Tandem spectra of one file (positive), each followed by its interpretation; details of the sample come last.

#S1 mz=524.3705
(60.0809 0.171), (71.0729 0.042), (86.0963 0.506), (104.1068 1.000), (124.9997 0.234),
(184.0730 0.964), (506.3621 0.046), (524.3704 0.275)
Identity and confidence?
lysophosphatidylcholine; LPC 18:0; C26H54NO7P; [M+H]+. Elutes at 8.2 min.
Assigned peaks: 524.3704 precursor; 184.0730 C5H15NO4P+; 124.9997 C2H6O4P+; 104.1068 C5H14NO+; 86.0963 C5H12N+; 60.0809 C3H10N+

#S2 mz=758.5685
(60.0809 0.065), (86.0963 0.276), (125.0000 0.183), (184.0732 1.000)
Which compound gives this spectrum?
PC 34:2, C42H80NO8P, [M+H]+; phosphatidylcholine by its class-specific fragments. Elutes at 8.2 min.
Assigned peaks: 184.0732 C5H15NO4P+; 125.0000 C2H6O4P+; 86.0963 C5H12N+; 60.0809 C3H10N+

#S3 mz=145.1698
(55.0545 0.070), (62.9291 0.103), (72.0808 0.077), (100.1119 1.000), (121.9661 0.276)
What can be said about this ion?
Ion C8H21N2+, likely [M+H]+ of C8H20N2; structure open. Likely class: Organonitrogen compounds. (p = 0.99). Elutes at 8.2 min.
Assigned peaks: 100.1119 C6H14N+ loss of C2H7N; 72.0808 C4H10N+ loss of C4H11N; 55.0545 C4H7+ loss of C4H14N2

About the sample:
Sample origin: Mus musculus
Mass spectrometer: Q Exactive
Run details: material: gallbladder; extract: 70% methanol; genotype: Baat knockout
Data set: BAAT knockout mouse metabolome
Keywords: Mouse, bile acid, BAAT
